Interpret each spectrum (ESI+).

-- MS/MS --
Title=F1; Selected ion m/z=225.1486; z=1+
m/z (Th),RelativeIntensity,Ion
85.0285,999,C4H5O2+
99.0440,232,C5H7O2+
107.0855,132,C8H11+
109.0648,65,C7H9O+
121.1012,106,C9H13+
123.0805,76,C8H11O+
123.1168,566,C9H15+
125.0960,73,C8H13O+
149.0961,89,C10H13O+
151.0753,88,C9H11O2+
167.1067,154,C10H15O2+
183.1378,108,C11H19O2+
207.1379,864,C13H19O2+
225.1481,254,precursor
Ion C13H21O3+, likely [M+H]+ of C13H20O3; structure open. Observed at 5.2 min.

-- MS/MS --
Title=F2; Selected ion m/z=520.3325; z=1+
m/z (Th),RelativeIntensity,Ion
77.0700,13,
87.0440,94,C4H7O2+
89.0598,999,C4H9O2+ (*CCOCCO)
107.0704,26,
131.0702,38,C6H11O3+
133.0859,668,C6H13O3+ (*CCOCCOCCO)
175.0966,19,C8H15O4+
177.1124,178,C8H17O4+ (*CCOCCOCCOCCO)
221.1384,30,C10H21O5+ (*CCOCCOCCOCCOCCO)
283.1769,21,
354.7998,14,
486.9368,16,
503.3062,103,C22H47O12+
520.3331,20,precursor
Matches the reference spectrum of undecaethylene glycol. Formula C22H46O12, ion [M+NH4]+, structure OCCOCCOCCOCCOCCOCCOCCOCCOCCOCCOCCO. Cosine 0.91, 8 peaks. Observed at 4.3 min.

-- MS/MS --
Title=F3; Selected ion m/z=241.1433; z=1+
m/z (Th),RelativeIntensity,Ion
85.0285,161,C4H5O2+
101.0233,937,C4H5O3+
107.0856,101,C8H11+
109.0648,78,C7H9O+
121.0647,99,C8H9O+
121.1012,132,C9H13+
123.0803,73,C8H11O+
123.1167,392,C9H15+
125.0962,69,C8H13O+
139.1117,81,C9H15O+
165.0910,186,C10H13O2+
167.0697,66,C9H11O3+
223.1329,999,C13H19O3+
241.1433,450,precursor
Ion C13H21O4+, likely [M+H]+ of C13H20O4; structure open. Observed at 4.4 min.

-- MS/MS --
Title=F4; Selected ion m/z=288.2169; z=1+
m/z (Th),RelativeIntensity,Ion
125.9164,555,
155.1067,820,C9H15O2+
199.1330,628,C11H19O3+
207.1384,999,C13H19O2+
210.2469,548,
The ion is C15H30NO4+. Observed at 4.3 min.

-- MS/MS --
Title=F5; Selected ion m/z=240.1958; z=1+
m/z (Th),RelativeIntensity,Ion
84.0808,18,
86.0601,135,C4H8NO+
87.0441,231,C4H7O2+
98.0600,49,C5H8NO+
102.0548,32,
104.0706,999,C4H10NO2+
116.0705,97,C5H10NO2+
152.1068,21,
154.1227,23,
170.1172,90,C9H16NO2+
172.1333,555,C9H18NO2+
217.9433,14,
222.1501,17,
240.1958,810,precursor
The ion is C14H26NO2+. Observed at 5.0 min.

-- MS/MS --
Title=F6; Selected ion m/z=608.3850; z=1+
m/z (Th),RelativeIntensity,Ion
78.1121,27,
87.0443,137,C4H7O2+
89.0597,999,C4H9O2+
107.0704,42,
133.0858,706,C6H13O3+
152.0389,29,
177.1126,185,C8H17O4+
237.8963,32,
414.2303,32,
539.1750,33,
591.3539,73,
Tentative: HO-PEG13-OH (C26H54O14, [M+NH4]+), OCCOCCOCCOCCOCCOCCOCCOCCOCCOCCOCCOCCOCCO, or a close isomer. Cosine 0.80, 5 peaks. Observed at 4.6 min.

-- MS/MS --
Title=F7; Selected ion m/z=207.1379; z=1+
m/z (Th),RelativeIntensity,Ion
81.0704,21,
85.0285,999,C4H5O2+
107.0858,19,
109.1016,17,
123.0802,26,
123.1168,416,C9H15+
149.0960,24,
151.0756,46,C9H11O2+
155.9773,49,
161.0965,31,
183.9718,39,
189.0907,23,
189.1275,31,
207.1375,360,precursor
The ion is C13H19O2+. Observed at 5.2 min.

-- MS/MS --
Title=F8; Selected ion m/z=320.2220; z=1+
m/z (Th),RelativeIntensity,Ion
81.0700,33,C6H9+
93.0697,35,C7H9+
95.0855,34,C7H11+
96.0807,24,C6H10N+
107.0855,55,C8H11+
110.0965,85,C7H12N+
136.1118,37,C9H14N+
152.1068,46,C9H14NO+
242.1899,55,C17H24N+
260.2013,171,C17H26NO+
278.2111,212,C17H28NO2+
279.0925,49,
302.2118,45,C19H28NO2+
320.2219,999,precursor
The ion is C19H30NO3+. Observed at 4.7 min.

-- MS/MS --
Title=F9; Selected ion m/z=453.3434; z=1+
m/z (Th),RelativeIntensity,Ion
83.0856,25,C6H11+
100.1120,322,C6H14N+
111.0440,22,C6H7O2+
128.0705,34,C6H10NO2+
139.0866,38,C7H11N2O+
182.1539,94,C11H20NO+
209.1648,339,C12H21N2O+
210.1487,300,C12H20NO2+
226.1913,115,C12H24N3O+
228.1593,24,C12H22NO3+
326.2800,64,C18H36N3O2+
336.2280,110,C18H30N3O3+
435.3328,337,C24H43N4O3+
453.3434,999,precursor
The ion is C24H45N4O4+. Likely class: Lactams. Observed at 4.7 min.

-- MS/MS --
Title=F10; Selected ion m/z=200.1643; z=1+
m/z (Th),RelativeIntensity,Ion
83.0857,21,
84.0809,18,
88.9684,39,
109.1012,23,
125.9608,32,
128.9507,177,
135.9454,62,
140.1433,999,C9H18N+
146.9612,164,
153.9558,45,
158.9613,66,
169.9773,20,
176.9710,31,
200.1644,306,precursor
The ion is C11H22NO2+. Observed at 5.1 min.

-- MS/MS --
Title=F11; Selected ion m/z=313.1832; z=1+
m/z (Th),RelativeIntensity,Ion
81.0701,131,C6H9+
95.0856,138,C7H11+
97.0106,225,C5H5S+
111.0263,259,C6H7S+
113.0419,214,C6H9S+
123.1168,191,C9H15+
131.0855,130,C10H11+
141.0369,383,C7H9OS+
145.1012,155,C11H13+
157.0318,295,C7H9O2S+
159.0474,221,C7H11O2S+
227.1099,144,C12H19O2S+
295.1729,419,C17H27O2S+
313.1836,999,precursor
Best ion formula, uncertain: C17H29O3S+. Observed at 4.5 min.

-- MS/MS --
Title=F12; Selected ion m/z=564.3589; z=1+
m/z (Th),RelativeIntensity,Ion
87.0442,167,C4H7O2+
89.0598,999,C4H9O2+
133.0859,587,C6H13O3+
177.1117,217,C8H17O4+
364.1149,34,
380.7861,33,
460.0900,31,
547.3317,90,C24H51O13+
Formula C24H50O13, ion [M+NH4]+. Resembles dodecaethylene glycol (OCCOCCOCCOCCOCCOCCOCCOCCOCCOCCOCCOCCO) but not peak for peak; possibly an isomer. Class: Organic oxygen compounds > Organooxygen compounds. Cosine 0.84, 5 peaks. Observed at 4.5 min.

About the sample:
Source given for the study: environmental samples
Mass spectrometer: Q Exactive
Preparation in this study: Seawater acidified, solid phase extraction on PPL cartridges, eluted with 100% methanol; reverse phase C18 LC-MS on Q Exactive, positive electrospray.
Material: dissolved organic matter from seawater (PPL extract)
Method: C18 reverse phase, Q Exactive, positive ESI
Extract: solid phase extraction (PPL), methanol
Project: Lab ETNP 2017 and 2018
Keywords: DOM, marine metabolomes
